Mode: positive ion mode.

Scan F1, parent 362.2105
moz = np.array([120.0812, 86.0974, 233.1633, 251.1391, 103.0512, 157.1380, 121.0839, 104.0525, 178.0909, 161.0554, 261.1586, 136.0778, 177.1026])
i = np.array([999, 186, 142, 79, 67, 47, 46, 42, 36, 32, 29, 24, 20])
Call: Unassigned. Eluted at 4.1 min.

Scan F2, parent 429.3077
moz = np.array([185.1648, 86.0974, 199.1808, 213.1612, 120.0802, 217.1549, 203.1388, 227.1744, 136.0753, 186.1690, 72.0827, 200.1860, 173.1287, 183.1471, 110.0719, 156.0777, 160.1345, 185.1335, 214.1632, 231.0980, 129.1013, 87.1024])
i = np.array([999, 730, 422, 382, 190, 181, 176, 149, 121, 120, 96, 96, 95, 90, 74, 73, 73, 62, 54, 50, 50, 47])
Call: Likely formula C21H40N4O5 ([M+H]+, ion C21H41N4O5+). Class: Polypeptides. Estimated probability 0.93. Eluted at 4.1 min.
Peaks:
- 86.0974 C5H12N+
- 110.0719 C5H8N3+
- 120.0802 C8H10N+
- 136.0753 C8H10NO+
- 156.0777 C6H10N3O2+
- 173.1287 C8H17N2O2+
- 185.1335 C14H17+
- 185.1648 C10H21N2O+
- 199.1808 C11H23N2O+
- 203.1388 C9H19N2O3+
- 217.1549 C10H21N2O3+
- 231.0980 C9H15N2O5+ loss of C12H26N2

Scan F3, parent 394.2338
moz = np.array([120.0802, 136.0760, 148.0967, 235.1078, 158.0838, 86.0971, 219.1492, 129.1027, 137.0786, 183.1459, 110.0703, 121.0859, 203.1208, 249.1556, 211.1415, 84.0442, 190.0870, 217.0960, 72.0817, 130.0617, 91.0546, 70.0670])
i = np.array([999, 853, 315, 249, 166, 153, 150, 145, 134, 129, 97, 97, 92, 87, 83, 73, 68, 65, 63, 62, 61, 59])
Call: Likely formula C20H31N3O5 ([M+H]+, ion C20H32N3O5+). Estimated probability 0.91. Eluted at 3.8 min.
Peaks:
- 72.0817 C4H10N+
- 84.0442 C4H6NO+
- 86.0971 C5H12N+
- 91.0546 C7H7+
- 120.0802 C8H10N+
- 129.1027 C6H13N2O+
- 130.0617 C4H8N3O2+
- 136.0760 C8H10NO+
- 148.0967 C6H14NO3+
- 158.0838 C10H10N2+•
- 190.0870 C11H12NO2+
- 219.1492 C13H19N2O+ loss of C7H13NO4
- 235.1078 C12H15N2O3+ loss of C8H17NO2

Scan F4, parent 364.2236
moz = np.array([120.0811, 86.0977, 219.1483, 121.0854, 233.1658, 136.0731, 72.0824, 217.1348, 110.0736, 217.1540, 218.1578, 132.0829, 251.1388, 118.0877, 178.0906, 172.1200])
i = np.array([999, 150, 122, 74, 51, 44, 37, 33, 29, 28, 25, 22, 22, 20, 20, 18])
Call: Likely formula C19H29N3O4 ([M+H]+, ion C19H30N3O4+). Estimated probability 0.96. Eluted at 4.0 min.
Chance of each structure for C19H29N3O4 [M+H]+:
- Phe-Val-Val, CC(C)C(NC(=O)C(NC(=O)C(N)Cc1ccccc1)C(C)C)C(=O)O 14%
- Val-Phe-Val, CC(C)C(N)C(=O)NC(Cc1ccccc1)C(=O)NC(C(=O)O)C(C)C 5%
- not listed 81%
Peaks:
- 120.0811 C8H10N+
- 233.1658 C14H21N2O+ loss of C5H9NO3

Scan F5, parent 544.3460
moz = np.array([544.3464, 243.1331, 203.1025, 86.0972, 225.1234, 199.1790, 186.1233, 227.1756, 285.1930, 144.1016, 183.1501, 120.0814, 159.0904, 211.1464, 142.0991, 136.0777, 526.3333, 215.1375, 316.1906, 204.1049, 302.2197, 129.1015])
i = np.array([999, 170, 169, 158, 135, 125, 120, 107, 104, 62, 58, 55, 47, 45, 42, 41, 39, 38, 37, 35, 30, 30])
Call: Unassigned. Eluted at 3.9 min.

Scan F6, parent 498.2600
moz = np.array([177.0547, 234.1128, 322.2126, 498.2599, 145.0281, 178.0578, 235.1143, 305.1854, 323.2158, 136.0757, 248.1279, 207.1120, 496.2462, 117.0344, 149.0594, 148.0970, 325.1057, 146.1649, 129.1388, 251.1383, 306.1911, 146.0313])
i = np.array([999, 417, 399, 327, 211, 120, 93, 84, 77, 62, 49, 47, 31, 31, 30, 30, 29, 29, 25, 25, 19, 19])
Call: [M+H]+, C27H35N3O6, N(CCCNCCCCNC(=O)C=Cc1ccc(O)c(OC)c1)C(=O)C=Cc1ccc(O)c(OC)c1, Di-feruloyl-spermidine [level 2] Regioisomers cannot be ruled out by MS2. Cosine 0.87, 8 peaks. Eluted at 3.8 min.
Peaks:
- 145.0281 C9H5O2+
- 146.1649 C7H20N3+
- 177.0547 C10H9O3+ feruloyl acylium
- 234.1128 C13H16NO3+ from *CCCNC(=O)C=Cc1ccc(O)c(OC)c1
- 305.1854 C17H25N2O3+ loss of C10H11NO3
- 322.2126 C17H28N3O3+ loss of C10H8O3
- 498.2599 precursor

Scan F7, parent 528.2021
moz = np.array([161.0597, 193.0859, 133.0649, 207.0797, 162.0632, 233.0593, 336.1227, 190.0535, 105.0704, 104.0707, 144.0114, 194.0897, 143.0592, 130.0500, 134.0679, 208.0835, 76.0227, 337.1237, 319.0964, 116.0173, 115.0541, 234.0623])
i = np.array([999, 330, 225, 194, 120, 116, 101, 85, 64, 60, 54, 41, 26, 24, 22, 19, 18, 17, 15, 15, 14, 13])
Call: Likely formula C23H33N3O9S ([M+H]+, ion C23H34N3O9S+). Estimated probability 0.93. Eluted at 4.1 min.
Chance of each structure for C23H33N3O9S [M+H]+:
- CCOC(=O)CNC(=O)C(CSCC=Cc1cc(OC)c(O)c(OC)c1)NC(=O)CCC(N)C(=O)O (in silico) 21%
- not listed 79%
Peaks:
- 104.0707 C4H10NO2+
- 105.0704 C8H9+
- 133.0649 C9H9O+
- 144.0114 C5H6NO2S+
- 161.0597 C10H9O2+
- 190.0535 C7H12NO3S+
- 193.0859 C11H13O3+

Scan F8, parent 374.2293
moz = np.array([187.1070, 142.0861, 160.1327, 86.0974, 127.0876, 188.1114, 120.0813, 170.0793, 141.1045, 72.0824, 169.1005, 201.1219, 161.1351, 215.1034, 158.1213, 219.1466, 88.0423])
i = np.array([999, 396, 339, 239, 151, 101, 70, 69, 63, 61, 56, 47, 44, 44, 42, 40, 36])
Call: Likely formula C17H31N3O6 ([M+H]+, ion C17H32N3O6+). Class: Polypeptides. Estimated probability 0.98. Eluted at 4.1 min.
Peaks:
- 86.0974 C5H12N+
- 120.0813 C8H10N+
- 127.0876 C6H11N2O+
- 142.0861 C7H12NO2+
- 160.1327 C8H18NO2+
- 169.1005 C13H13+
- 187.1070 C8H15N2O3+ loss of C9H17NO3
- 215.1034 C9H15N2O4+ loss of C8H17NO2

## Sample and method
Source given for the study: food metagenome
Mass spectrometer: maXis
Method: C18 RP-UHPLC, maXis Impact QTOF, positive mode
Extract: ethanol
Treatment: raw
Material: pineapple
Project: Qiime2 Metabolomics Plugin - Tutorial - Categorical Data
Keywords: categorical data, food
